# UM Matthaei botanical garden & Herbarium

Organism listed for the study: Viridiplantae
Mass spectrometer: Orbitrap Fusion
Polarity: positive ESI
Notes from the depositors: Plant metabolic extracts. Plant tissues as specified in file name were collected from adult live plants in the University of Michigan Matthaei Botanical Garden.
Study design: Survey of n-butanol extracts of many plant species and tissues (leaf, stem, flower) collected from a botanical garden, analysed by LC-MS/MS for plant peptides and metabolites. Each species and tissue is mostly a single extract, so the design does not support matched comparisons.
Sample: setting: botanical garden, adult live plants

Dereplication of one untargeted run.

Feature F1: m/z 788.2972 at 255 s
331.1541   100 C19H23O5+, 343.1542   34 C20H23O5+, 313.1426   21, 287.1280   21 C17H19O4+, 137.0599   17 C8H9O2+, 127.0392   15 C6H7O3+, 163.0754   11 C10H11O2+, 151.0755   11 C9H11O2+, 85.0290   10 C4H5O2+, 105.0187   10 C3H5O4+, 421.1641   10 C25H25O6+, 299.1287   9 C18H19O4+, 177.0916   9 C11H13O2+, 231.0504   9 C9H11O7+
Result: Likely formula C35H46O19 ([M+NH4]+, ion C35H50NO19+). Confidence 0.95.

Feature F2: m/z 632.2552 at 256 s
167.0703   100 C9H11O3+, 209.0809   58 C11H13O4+, 225.0757   43 C11H13O5+, 211.0966   25 C11H15O4+, 193.0860   9 C11H13O3+, 181.0858   6 C10H13O3+, 177.0549   6 C10H9O3+, 149.0599   3, 179.0708   3, 191.0705   2
Result: Likely formula C28H38O15 ([M+NH4]+, ion C28H42NO15+). Confidence 0.98.

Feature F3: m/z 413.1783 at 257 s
413.1785   100 C18H30NaO9+ precursor, 203.0526   13 C6H12NaO6+, 251.1254   12 C12H20NaO4+ (loss of C6H10O5), 395.1678   6 C18H28NaO8+ (loss of H2O), 233.1148   3 C12H18NaO3+ (loss of C6H12O6), 185.0421   2 C6H10NaO5+, 369.1519   2 C16H26NaO8+ (loss of C2H4O), 189.1246   1 C11H18NaO+, 143.0314   1
Result: Likely formula C18H30O9 ([M+Na]+, ion C18H30NaO9+). Confidence 0.99.

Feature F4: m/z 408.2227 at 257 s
143.0703   100 C7H11O3+, 193.1223   47 C12H17O2+, 133.1013   32 C10H13+, 147.1168   19 C11H15+, 105.0702   19 C8H9+, 211.1329   17 C12H19O3+ (loss of C6H15NO6), 125.0599   16 C7H9O2+, 95.0860   13 C7H11+, 175.1118   8 C12H15O+, 119.0857   5 C9H11+, 95.0496   4 C6H7O+, 151.0754   4 C9H11O2+, 93.0703   4, 151.1117   4
Result: Likely formula C18H30O9 ([M+NH4]+, ion C18H34NO9+). Confidence 0.98.

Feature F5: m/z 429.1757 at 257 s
163.1117   100 C11H15O+, 127.0391   34 C6H7O3+, 85.0290   22 C4H5O2+, 145.0497   15 C6H9O4+, 109.0288   13 C6H5O2+, 105.0186   12 C3H5O4+, 159.0288   11 C6H7O5+, 231.0500   9 C9H11O7+ (loss of C11H18O3), 223.1334   7 C13H19O3+, 97.0288   6 C5H5O2+, 309.1009   6, 95.0496   5 C6H7O+, 99.0443   5 C5H7O2+, 145.1012   5 C11H13+
Result: Likely formula C20H28O10 ([M+H]+, ion C20H29O10+). Confidence 0.91.

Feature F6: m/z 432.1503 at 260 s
127.0391   100 C6H7O3+, 105.0186   97 C3H5O4+, 85.0290   74 C4H5O2+, 145.0496   56 C6H9O4+, 107.0495   50 C7H7O+, 231.0500   42 C9H11O7+, 149.0598   36 C9H9O2+, 131.0493   33 C9H7O+, 109.0287   31 C6H5O2+, 97.0289   26 C5H5O2+, 159.0288   19 C6H7O5+, 87.0082   15 C3H3O3+, 249.0606   13 C9H13O8+ (loss of C9H13NO3), 213.0394   10 C9H9O6+
Result: Likely formula C18H22O11 ([M+NH4]+, ion C18H26NO11+). Class: Organooxygen compounds. Confidence 1.00.

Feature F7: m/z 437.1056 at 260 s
289.0530   100 C9H14NaO9+ (loss of C9H8O2), 437.1056   52 C18H22NaO11+ precursor, 245.0632   22 C8H14NaO7+ (loss of C10H8O4), 393.1133   5, 349.1173   4, 203.0529   4, 227.0528   3, 271.0430   2
Result: Likely formula C18H22O11 ([M+Na]+, ion C18H22NaO11+). Class: Organooxygen compounds. Another ion of the same compound would help confirm this. Confidence 0.93.

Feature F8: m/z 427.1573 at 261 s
427.1575   100 C18H28NaO10+ precursor, 265.1047   14 C12H18NaO5+ (loss of C6H10O5), 203.0527   10 C6H12NaO6+, 185.0421   3 C6H10NaO5+, 203.1039   1 C11H16NaO2+
Result: Likely formula C18H28O10 ([M+Na]+, ion C18H28NaO10+). Confidence 0.99.
Chance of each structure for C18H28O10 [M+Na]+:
- 0.10 CC(=CC=CCC(C)C(CC(=O)O)OC1OC(CO)C(O)C(O)C1O)C(=O)O
- 0.04 COc1cc(C(O)C(C)OC2OC(CO)C(O)C(O)C2O)cc(OC)c1OC
- 0.86 none of these

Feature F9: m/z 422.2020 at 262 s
207.1016   100 C12H15O3+, 165.0911   89 C10H13O2+, 161.0961   45 C11H13O+, 225.1122   39 C12H17O4+ (loss of C6H15NO6), 137.0962   12 C9H13O+, 189.0911   12 C12H13O2+, 147.0805   6 C10H11O+, 179.1068   6 C11H15O2+, 107.0495   4 C7H7O+, 197.1172   4, 85.0290   4, 163.1120   2, 183.1017   2
Result: Likely formula C18H28O10 ([M+NH4]+, ion C18H32NO10+). Confidence 0.98.
Chance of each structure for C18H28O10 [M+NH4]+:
- 0.06 CC(=CC=CCC(C)C(O)CC(=O)O)C(=O)OC1OC(CO)C(O)C(O)C1O
- 0.04 CC(=CC=CCC(C)C(CC(=O)O)OC1OC(CO)C(O)C(O)C1O)C(=O)O
- 0.90 none of these

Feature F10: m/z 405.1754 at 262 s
165.0911   100 C10H13O2+, 207.1017   75 C12H15O3+ (loss of C6H14O7), 161.0962   69 C11H13O+, 137.0962   23 C9H13O+, 225.1122   21 C12H17O4+ (loss of C6H12O6), 189.0911   15 C12H13O2+, 147.0805   12 C10H11O+, 179.1068   10 C11H15O2+, 107.0496   9 C7H7O+, 197.1172   4 C11H17O3+, 99.0445   4 C5H7O2+, 133.1012   4, 109.1015   3, 81.0704   3
Result: Likely formula C18H28O10 ([M+H]+, ion C18H29O10+). Confidence 0.96.

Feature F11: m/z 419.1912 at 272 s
153.1275   100 C10H17O+, 113.0964   53 C7H13O+, 127.0392   50 C6H7O3+, 95.0860   32 C7H11+, 85.0289   30 C4H5O2+, 155.1430   27 C10H19O+, 145.0497   22 C6H9O4+, 171.1381   20 C10H19O2+, 159.0289   18 C6H7O5+, 231.0500   17 C9H11O7+ (loss of C10H20O3), 109.0289   17 C6H5O2+, 105.0186   15 C3H5O4+, 57.0706   12 C4H9+, 135.1171   11 C10H15+
Result: Composition C19H31O10+; not identified further. Confidence 0.98.

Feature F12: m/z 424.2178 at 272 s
227.1277   100 C12H19O4+ (loss of C6H15NO6), 169.0860   30 C9H13O3+, 209.1173   17 C12H17O3+, 181.1223   14 C11H17O2+, 191.1067   8 C12H15O2+, 163.1117   7 C11H15O+, 185.1169   3, 245.1384   3, 167.1067   3, 107.0860   2
Result: Composition C18H34NO10+; not identified further. Class: Fatty Acyls. Confidence 0.99.

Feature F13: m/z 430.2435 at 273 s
216.1231   100 C10H18NO4+, 430.2440   60 C21H36NO8+ precursor, 123.1170   18 C9H15+, 176.0918   5 C7H14NO4+, 159.0653   5 C7H11O4+, 242.1387   4, 115.0393   3, 298.2011   2
Result: Composition C21H36NO8+; not identified further. Class: Carboxylic acids and derivatives. Confidence 0.99.

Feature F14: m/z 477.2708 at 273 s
223.1077   100 C11H15N2O3+, 319.1653   85 C17H23N2O4+ (loss of C7H14N2O2), 336.1918   82 C17H26N3O4+ (loss of C7H11NO2), 86.0970   74 C5H12N+, 206.0813   52 C11H12NO3+, 449.2759   40 C23H37N4O5+ (loss of CO), 477.2709   37 C24H37N4O6+ precursor, 364.1867   35 C18H26N3O5+ (loss of C6H11NO), 199.1806   27 C11H23N2O+, 227.1754   20 C12H23N2O2+, 432.2495   19 C23H34N3O5+ (loss of CH3NO), 347.1602   13 C18H23N2O5+ (loss of C6H14N2O), 431.2654   12 C23H35N4O4+ (loss of CH2O2), 177.1023   11 C10H13N2O+
Result: Likely formula C24H36N4O6 ([M+H]+, ion C24H37N4O6+). Class: Carboxylic acids and derivatives. Confidence 1.00.

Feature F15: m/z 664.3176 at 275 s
201.1639   100 C15H21+, 121.1014   41 C9H13+, 145.1012   40 C11H13+, 119.0858   37 C9H11+, 81.0705   23 C6H9+, 95.0860   22 C7H11+, 133.1013   21 C10H13+, 107.0859   20 C8H11+, 159.1169   19 C12H15+, 127.0392   18 C6H7O3+, 203.1797   17 C15H23+, 175.1482   17 C13H19+, 109.1016   15 C8H13+, 85.0290   14 C4H5O2+
Result: Likely formula C30H46O15 ([M+NH4]+, ion C30H50NO15+). Class: Prenol lipids. Confidence 0.96.

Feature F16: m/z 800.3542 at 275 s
175.1482   100 C13H19+, 105.0187   14 C3H5O4+, 127.0392   13 C6H7O3+, 133.1014   13 C10H13+, 119.0857   12 C9H11+, 85.0290   9 C4H5O2+, 231.0501   8 C9H11O7+, 145.0496   6 C6H9O4+, 193.1589   5 C13H21O+, 109.0288   4, 249.0604   3, 97.0288   3
Result: Likely formula C34H54O20 ([M+NH4]+, ion C34H58NO20+). Confidence 0.93.

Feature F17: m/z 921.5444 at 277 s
443.2655   100, 191.1180   50 C11H15N2O+, 461.2760   34, 302.1863   22 C17H24N3O2+, 304.2020   15 C17H26N3O2+, 398.2440   14 C23H32N3O3+, 285.1597   13 C17H21N2O2+, 332.1968   13 C18H26N3O3+, 426.2390   9 C24H32N3O4+, 415.2704   7, 389.2185   7, 84.0814   4 C5H10N+, 320.1969   4, 162.0915   3
Result: Composition C48H73N8O10+; not identified further. Class: Polypeptides. Another ion of the same compound would help confirm this. Confidence 0.96.

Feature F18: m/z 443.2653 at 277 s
191.1180   100 C11H15N2O+, 304.2020   47 C17H26N3O2+ (loss of C7H9NO2), 443.2655   44 C24H35N4O4+ precursor, 285.1598   35 C17H21N2O2+ (loss of C7H14N2O2), 302.1863   29 C17H24N3O2+ (loss of C7H11NO2), 84.0814   21 C5H10N+, 398.2439   16 C23H32N3O3+ (loss of CH3NO), 332.1968   15 C18H26N3O3+ (loss of C6H9NO), 162.0914   9 C10H12NO+, 259.1805   7 C16H23N2O+ (loss of C8H12N2O3), 415.2705   6 C23H35N4O3+ (loss of CO), 425.2545   6 C24H33N4O3+ (loss of H2O), 217.0972   6 C12H13N2O2+, 174.0914   5 C11H12NO+
Result: Composition C24H35N4O4+; not identified further. Class: Polypeptides. Confidence 1.00. Possibly an in-source product of F17.

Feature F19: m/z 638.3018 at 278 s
175.1482   100 C13H19+, 119.0858   13 C9H11+, 133.1012   10 C10H13+, 105.0188   9 C3H5O4+, 127.0392   9 C6H7O3+, 193.1588   8 C13H21O+, 85.0290   5 C4H5O2+, 231.0494   4, 145.0495   4, 109.0286   2, 147.1171   2
Result: Likely formula C28H44O15 ([M+NH4]+, ion C28H48NO15+). Confidence 0.98.

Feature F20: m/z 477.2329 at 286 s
193.1589   100 C13H21O+, 175.1482   59 C13H19+, 135.1170   52 C10H15+, 211.1693   40 C13H23O2+, 133.1013   26 C10H13+, 229.1800   22, 105.0187   19, 85.0290   17 C4H5O2+, 127.0391   16, 109.1016   8 C8H13+, 107.0859   8 C8H11+, 119.0859   8 C9H11+, 93.0704   7 C7H9+, 145.0496   6
Result: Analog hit: 2-Cyclohexen-1-one, 3,5,5-trimethyl-4-[3-[(6-O-beta-D-xylopyranosyl-beta-D-glucopyranosyl)oxy]butyl]- | CC1=C(CCC(C)OC2OC(COC3OCC(O)C(O)C3O)C(O)C(O)C2O)C(C)(C)CC(=O)C1 | [M+H]+ | delta -28.0313 | -C2H4. Ion C22H37O11+, neutral C22H36O11. Treat the relationship as a lead only.
